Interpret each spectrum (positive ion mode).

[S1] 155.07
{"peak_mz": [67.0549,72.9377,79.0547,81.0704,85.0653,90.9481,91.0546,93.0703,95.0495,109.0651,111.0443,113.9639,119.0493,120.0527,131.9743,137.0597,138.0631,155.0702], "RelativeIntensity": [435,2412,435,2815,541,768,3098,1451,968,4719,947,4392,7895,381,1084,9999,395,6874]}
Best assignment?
Formula C8H10O3, ion [M+H]+. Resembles Terrein (C(C)=CC1=CC(=O)C(O)C1O) but not peak for peak; possibly an isomer. The isomer CCCC1CC(=O)C(=O)C1=O fits about as well. Belongs to Organic oxygen compounds / Organooxygen compounds. Retention time: 0.9 min.
Peak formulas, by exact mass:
- m/z 79.0547 C6H7+
- m/z 81.0704 C6H9+
- m/z 91.0546 C7H7+
- m/z 93.0703 C7H9+
- m/z 95.0495 C6H7O+
- m/z 109.0651 C7H9O+
- m/z 111.0443 C6H7O2+
- m/z 119.0493 C8H7O+
- m/z 137.0597 C8H9O2+
- m/z 155.0702 C8H11O3+ (precursor)

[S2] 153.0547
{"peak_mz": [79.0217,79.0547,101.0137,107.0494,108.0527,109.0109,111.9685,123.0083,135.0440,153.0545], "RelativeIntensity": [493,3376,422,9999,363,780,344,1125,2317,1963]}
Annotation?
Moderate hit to 4-hydroxyphenylacetic acid, c1cc(CC(=O)O)ccc1O; C8H8O3 as [M+H]+. The formula is firmer than the structure. The isomer 2-Hydroxyphenylacetic acid (O=C(O)Cc1ccccc1O) fits about as well. (Benzenoids / Phenols). Retention time: 1.0 min.
Peak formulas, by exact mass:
- m/z 79.0547 C6H7+
- m/z 107.0494 C7H7O+
- m/z 135.0440 C8H7O2+
- m/z 153.0545 C8H9O3+ (precursor)

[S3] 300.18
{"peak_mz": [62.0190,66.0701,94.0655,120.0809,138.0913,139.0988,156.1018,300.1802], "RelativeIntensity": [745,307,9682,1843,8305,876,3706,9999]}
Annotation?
[M+H]+ of Rinderine (C15H25NO5); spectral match. CC(C)C(O)(C(=O)OCC1=CCN2CCC(O)C12)C(C)O. (Alkaloids and derivatives). Retention time: 1.2 min.
Peak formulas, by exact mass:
- m/z 94.0655 C6H8N+
- m/z 120.0809 C8H10N+
- m/z 138.0913 C8H12NO+ (piece *CC1=CCN2CCC(O)C12)
- m/z 156.1018 C8H14NO2+ (piece *OCC1=CCN2CCC(O)C12)
- m/z 300.1802 C15H26NO5+ (precursor)

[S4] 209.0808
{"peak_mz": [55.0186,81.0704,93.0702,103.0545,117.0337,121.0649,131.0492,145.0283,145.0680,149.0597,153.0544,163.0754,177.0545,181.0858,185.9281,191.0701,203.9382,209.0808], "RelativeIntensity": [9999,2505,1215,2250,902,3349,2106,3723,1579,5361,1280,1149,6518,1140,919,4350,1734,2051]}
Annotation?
Level 3: C11H12O4 | [M+H]+ | Sinapaldehyde or isomer | COc1cc(C=CC=O)cc(OC)c1O. (Phenols). Retention time: 2.3 min.
Peak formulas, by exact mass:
- m/z 55.0186 C3H3O+
- m/z 93.0702 C7H9+
- m/z 103.0545 C8H7+
- m/z 117.0337 C8H5O+
- m/z 121.0649 C8H9O+
- m/z 131.0492 C9H7O+
- m/z 145.0283 C9H5O2+
- m/z 149.0597 C9H9O2+
- m/z 153.0544 C8H9O3+
- m/z 177.0545 C10H9O3+
- m/z 191.0701 C11H11O3+
- m/z 209.0808 C11H13O4+ (precursor)

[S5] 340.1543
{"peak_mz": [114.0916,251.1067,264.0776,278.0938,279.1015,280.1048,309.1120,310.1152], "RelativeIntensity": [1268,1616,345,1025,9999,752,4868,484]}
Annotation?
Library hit: dicentrine; C20H21NO4; [M+H]+; COc1cc2c(cc1OC)-c1c3c(cc4c1C(C2)N(C)CC4)OCO3. Compound class: Alkaloids and derivatives / Aporphines. Retention time: 2.5 min.
Peak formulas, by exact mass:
- m/z 251.1067 C17H15O2+
- m/z 278.0938 C18H14O3+•
- m/z 279.1015 C18H15O3+
- m/z 309.1120 C19H17O4+

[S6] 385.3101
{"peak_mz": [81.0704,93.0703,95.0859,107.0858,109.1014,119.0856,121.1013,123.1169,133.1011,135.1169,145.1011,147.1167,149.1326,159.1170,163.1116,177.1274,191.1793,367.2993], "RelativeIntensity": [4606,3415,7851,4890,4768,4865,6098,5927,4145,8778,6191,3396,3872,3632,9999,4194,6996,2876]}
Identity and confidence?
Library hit: Obeticholic acid; C26H44O4; [M+H-2H2O]+; CCC1C(O)C2C3CCC(C(C)CCC(=O)O)C3(C)CCC2C2(C)CCC(O)CC12. (Lipids and lipid-like molecules > Steroids and steroid derivatives). Retention time: 3.8 min.
Peak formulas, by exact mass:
- m/z 81.0704 C6H9+
- m/z 93.0703 C7H9+
- m/z 95.0859 C7H11+
- m/z 107.0858 C8H11+
- m/z 109.1014 C8H13+
- m/z 119.0856 C9H11+
- m/z 163.1116 C11H15O+
- m/z 177.1274 C12H17O+
- m/z 191.1793 C14H23+

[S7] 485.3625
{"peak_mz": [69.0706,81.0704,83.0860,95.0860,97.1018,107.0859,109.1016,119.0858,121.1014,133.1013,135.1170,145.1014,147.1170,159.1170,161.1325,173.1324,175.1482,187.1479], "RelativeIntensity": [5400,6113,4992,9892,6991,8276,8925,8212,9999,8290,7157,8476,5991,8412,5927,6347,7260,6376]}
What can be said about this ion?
Level 3: C31H48O4 | [M+H]+ | Methyl glycyrrhetinate or isomer | COC(=O)C1(C)CCC2(C)CCC3(C)C(=CC(=O)C4C5(C)CCC(O)C(C)(C)C5CCC43C)C2C1 The spectrum does not separate it from COC(=O)C1(C)CCC2(C)CCC3(C)C(=C2C1)CC(=O)C1C2(C)CCC(O)C(C)(C)C2CCC13C. (Lipids and lipid-like molecules / Prenol lipids). Retention time: 4.5 min.
Peak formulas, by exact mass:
- m/z 69.0706 C5H9+
- m/z 81.0704 C6H9+
- m/z 83.0860 C6H11+
- m/z 95.0860 C7H11+
- m/z 107.0859 C8H11+
- m/z 109.1016 C8H13+
- m/z 119.0858 C9H11+
- m/z 187.1479 C14H19+

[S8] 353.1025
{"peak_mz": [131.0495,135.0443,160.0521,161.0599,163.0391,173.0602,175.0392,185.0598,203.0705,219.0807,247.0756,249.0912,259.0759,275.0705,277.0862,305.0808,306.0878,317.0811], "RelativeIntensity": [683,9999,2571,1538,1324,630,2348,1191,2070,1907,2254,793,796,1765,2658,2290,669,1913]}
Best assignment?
C20H16O6, [M+H]+: Savinin or an isomer (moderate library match). O=C1OCC(Cc2ccc3c(c2)OCO3)C1=Cc1ccc2c(c1)OCO2. (Lignans, neolignans and related compounds / Furanoid lignans). Retention time: 4.7 min.
Peak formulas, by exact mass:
- m/z 131.0495 C9H7O+
- m/z 135.0443 C8H7O2+
- m/z 160.0521 C10H8O2+•
- m/z 161.0599 C10H9O2+
- m/z 163.0391 C9H7O3+
- m/z 173.0602 C11H9O2+
- m/z 175.0392 C10H7O3+
- m/z 185.0598 C12H9O2+
- m/z 219.0807 C16H11O+
- m/z 247.0756 C17H11O2+
- m/z 249.0912 C17H13O2+
- m/z 259.0759 C18H11O2+
- m/z 275.0705 C18H11O3+
- m/z 277.0862 C18H13O3+
- m/z 305.0808 C19H13O4+
- m/z 317.0811 C20H13O4+

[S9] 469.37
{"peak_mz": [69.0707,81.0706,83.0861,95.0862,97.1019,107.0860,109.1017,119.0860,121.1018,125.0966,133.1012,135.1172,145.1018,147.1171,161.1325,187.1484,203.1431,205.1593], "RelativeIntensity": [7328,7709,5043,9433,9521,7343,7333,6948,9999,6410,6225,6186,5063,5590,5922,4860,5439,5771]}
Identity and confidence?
Formula C31H48O3, ion [M+H]+. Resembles Dehydroeburicoic acid (C=C(CCC(C(=O)O)C1CCC2(C)C3=CCC4C(C)(CCC(O)C4(C)C)C3=CCC12C)C(C)C) but not peak for peak; possibly an isomer. Alternative with the same formula: methyl betulonate (C=C(C)C1CCC2(C(=O)OC)CCC3(C)C(CCC4C5(C)CCC(=O)C(C)(C)C5CCC43C)C12). Class: Lipids and lipid-like molecules > Steroids and steroid derivatives. Retention time: 5.4 min.
Peak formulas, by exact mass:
- m/z 69.0707 C5H9+
- m/z 81.0706 C6H9+
- m/z 83.0861 C6H11+
- m/z 95.0862 C7H11+
- m/z 97.1019 C7H13+
- m/z 107.0860 C8H11+
- m/z 109.1017 C8H13+
- m/z 119.0860 C9H11+
- m/z 187.1484 C14H19+

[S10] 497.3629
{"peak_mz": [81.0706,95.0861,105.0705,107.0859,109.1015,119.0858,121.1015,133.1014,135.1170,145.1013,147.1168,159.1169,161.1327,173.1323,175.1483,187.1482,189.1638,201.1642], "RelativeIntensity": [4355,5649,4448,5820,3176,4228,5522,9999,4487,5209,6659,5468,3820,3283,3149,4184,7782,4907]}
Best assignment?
3-O-acetyl-11-hydroxy-beta-boswellic acid, C32H50O5, [M+H-H2O]+, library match (level 2). SMILES C1(C)(C(=O)O)C(OC(C)=O)CCC2(C)C1CCC1(C)C2C(O)C=C2C3C(C)C(C)CCC3(C)CCC21C. Belongs to Prenol lipids. Retention time: 5.4 min.
Peak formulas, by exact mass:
- m/z 81.0706 C6H9+
- m/z 95.0861 C7H11+
- m/z 105.0705 C8H9+
- m/z 107.0859 C8H11+
- m/z 109.1015 C8H13+
- m/z 119.0858 C9H11+
- m/z 187.1482 C14H19+

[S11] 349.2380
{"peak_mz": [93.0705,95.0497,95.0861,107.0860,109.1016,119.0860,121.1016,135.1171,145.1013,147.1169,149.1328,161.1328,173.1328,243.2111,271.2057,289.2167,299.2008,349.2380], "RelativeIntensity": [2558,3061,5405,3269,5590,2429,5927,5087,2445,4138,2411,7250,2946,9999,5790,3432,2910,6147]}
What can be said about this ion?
Level 3: C21H32O4 | [M+H]+ | agathicacid 15-methylester or isomer | C=C1CCC2C(C)(C(=O)O)CCCC2(C)C1CCC(C)=CC(=O)OC. (Lipids and lipid-like molecules / Prenol lipids). Retention time: 6.0 min.
Peak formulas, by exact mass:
- m/z 93.0705 C7H9+
- m/z 95.0497 C6H7O+
- m/z 95.0861 C7H11+
- m/z 107.0860 C8H11+
- m/z 109.1016 C8H13+
- m/z 119.0860 C9H11+
- m/z 243.2111 C18H27+
- m/z 271.2057 C19H27O+
- m/z 289.2167 C19H29O2+
- m/z 299.2008 C20H27O2+
- m/z 349.2380 C21H33O4+ (precursor)

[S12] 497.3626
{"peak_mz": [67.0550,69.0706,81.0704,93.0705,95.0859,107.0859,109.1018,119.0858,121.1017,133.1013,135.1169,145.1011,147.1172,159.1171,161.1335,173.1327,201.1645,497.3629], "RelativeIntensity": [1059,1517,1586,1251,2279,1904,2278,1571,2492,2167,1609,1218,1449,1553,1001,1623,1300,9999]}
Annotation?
Neutral formula C32H50O5 ([M+H-H2O]+); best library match 3-O-acetyl-11-hydroxy-beta-boswellic acid, SMILES C12(C)CCC(OC(C)=O)C(C)(C(=O)O)C1CCC1(C)C2C(O)C=C2C3C(C)C(C)CCC3(C)CCC21C. Compound class: Lipids and lipid-like molecules > Prenol lipids. Retention time: 6.2 min.
Peak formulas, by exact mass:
- m/z 67.0550 C5H7+
- m/z 69.0706 C5H9+
- m/z 81.0704 C6H9+
- m/z 93.0705 C7H9+
- m/z 95.0859 C7H11+
- m/z 107.0859 C8H11+
- m/z 109.1018 C8H13+
- m/z 119.0858 C9H11+
- m/z 497.3629 C32H49O4+ (precursor)

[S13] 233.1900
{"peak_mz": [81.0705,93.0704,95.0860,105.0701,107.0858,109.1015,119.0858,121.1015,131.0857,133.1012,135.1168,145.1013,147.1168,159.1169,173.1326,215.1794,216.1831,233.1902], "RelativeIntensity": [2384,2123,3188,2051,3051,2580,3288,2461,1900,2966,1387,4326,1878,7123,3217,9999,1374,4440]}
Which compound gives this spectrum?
Neutral formula C16H26O2 ([M+H-H2O]+); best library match Sclareolide, SMILES CC1(C)CCCC2(C)C1CCC1(C)OC(=O)CC12. (Naphthofurans). Retention time: 6.4 min.
Peak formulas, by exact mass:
- m/z 81.0705 C6H9+
- m/z 93.0704 C7H9+
- m/z 95.0860 C7H11+
- m/z 105.0701 C8H9+
- m/z 107.0858 C8H11+
- m/z 109.1015 C8H13+
- m/z 119.0858 C9H11+
- m/z 131.0857 C10H11+
- m/z 215.1794 C16H23+
- m/z 233.1902 C16H25O+ (precursor)

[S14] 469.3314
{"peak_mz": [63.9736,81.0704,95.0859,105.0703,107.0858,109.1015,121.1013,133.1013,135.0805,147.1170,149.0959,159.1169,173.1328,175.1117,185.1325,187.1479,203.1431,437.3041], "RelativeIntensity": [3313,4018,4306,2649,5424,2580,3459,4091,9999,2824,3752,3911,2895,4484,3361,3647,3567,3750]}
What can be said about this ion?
Level 4: C30H44O4 | [M+H]+. Retention time: 6.5 min.
Peak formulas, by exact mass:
- m/z 81.0704 C6H9+
- m/z 95.0859 C7H11+
- m/z 105.0703 C8H9+
- m/z 107.0858 C8H11+
- m/z 109.1015 C8H13+
- m/z 135.0805 C9H11O+
- m/z 149.0959 C10H13O+
- m/z 175.1117 C12H15O+
- m/z 185.1325 C14H17+
- m/z 187.1479 C14H19+
- m/z 203.1431 C14H19O+
- m/z 437.3041 C29H41O3+

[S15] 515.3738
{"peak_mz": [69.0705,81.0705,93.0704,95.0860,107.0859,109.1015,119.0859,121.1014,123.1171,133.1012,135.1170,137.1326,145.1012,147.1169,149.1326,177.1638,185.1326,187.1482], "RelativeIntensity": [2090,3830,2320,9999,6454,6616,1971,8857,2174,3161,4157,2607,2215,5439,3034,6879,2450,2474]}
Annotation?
Formula C32H50O5, ion [M+H]+. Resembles Alisol B 23-acetate (CC(=O)OC(CC(C)C1=C2CC(O)C3C4(C)CCC(=O)C(C)(C)C4CCC3(C)C2(C)CC1)C1OC1(C)C) but not peak for peak; possibly an isomer. (Lipids and lipid-like molecules / Prenol lipids). Retention time: 6.6 min.
Peak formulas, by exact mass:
- m/z 69.0705 C5H9+
- m/z 81.0705 C6H9+
- m/z 93.0704 C7H9+
- m/z 95.0860 C7H11+
- m/z 107.0859 C8H11+
- m/z 109.1015 C8H13+
- m/z 119.0859 C9H11+
- m/z 185.1326 C14H17+
- m/z 187.1482 C14H19+

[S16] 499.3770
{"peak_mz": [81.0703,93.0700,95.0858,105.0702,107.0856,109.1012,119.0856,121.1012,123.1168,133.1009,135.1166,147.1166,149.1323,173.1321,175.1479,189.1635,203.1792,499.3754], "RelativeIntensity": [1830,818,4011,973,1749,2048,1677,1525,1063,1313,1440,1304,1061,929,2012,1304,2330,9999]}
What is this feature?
Formula C32H50O4, ion [M+H]+. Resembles 2a-Acetoxy-3,22-stictandione (O(C(C)=O)C1CC2(C)C(CCC3(C)C2CCC2C4(C)CCC(C)(C)C(=O)C4CCC23C)C(C)(C)C1=O) but not peak for peak; possibly an isomer. Retention time: 7.1 min.
Peak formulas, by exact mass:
- m/z 81.0703 C6H9+
- m/z 93.0700 C7H9+
- m/z 95.0858 C7H11+
- m/z 105.0702 C8H9+
- m/z 107.0856 C8H11+
- m/z 109.1012 C8H13+
- m/z 119.0856 C9H11+
- m/z 189.1635 C14H21+
- m/z 203.1792 C15H23+
- m/z 499.3754 C32H51O4+ (precursor)

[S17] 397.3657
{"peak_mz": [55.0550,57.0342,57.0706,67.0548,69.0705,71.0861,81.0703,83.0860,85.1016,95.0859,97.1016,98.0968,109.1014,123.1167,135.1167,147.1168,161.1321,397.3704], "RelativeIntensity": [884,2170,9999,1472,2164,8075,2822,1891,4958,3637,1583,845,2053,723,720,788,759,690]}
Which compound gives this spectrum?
C25H50O4, seen as [M+H-H2O]+: MG 22:0. The spectrum gives chain length, not branching or attachment site. Class: monoacylglycerol. Retention time: 9.0 min.
Peak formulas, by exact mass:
- m/z 55.0550 C4H7+
- m/z 57.0342 C3H5O+
- m/z 57.0706 C4H9+
- m/z 67.0548 C5H7+
- m/z 69.0705 C5H9+
- m/z 71.0861 C5H11+
- m/z 81.0703 C6H9+
- m/z 83.0860 C6H11+
- m/z 85.1016 C6H13+
- m/z 95.0859 C7H11+
- m/z 97.1016 C7H13+
- m/z 109.1014 C8H13+
- m/z 397.3704 C25H49O3+ (precursor)

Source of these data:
Sample origin: Euphorbiaceae
Instrument: Q-Exactive Plus
Study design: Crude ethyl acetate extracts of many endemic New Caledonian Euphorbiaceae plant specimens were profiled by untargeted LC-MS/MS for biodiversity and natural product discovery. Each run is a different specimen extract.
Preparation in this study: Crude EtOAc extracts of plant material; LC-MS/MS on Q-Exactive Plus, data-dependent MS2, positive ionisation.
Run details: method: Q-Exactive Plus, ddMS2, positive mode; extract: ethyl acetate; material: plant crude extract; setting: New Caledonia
Project: New Caledonian Euphorbiaceae part2
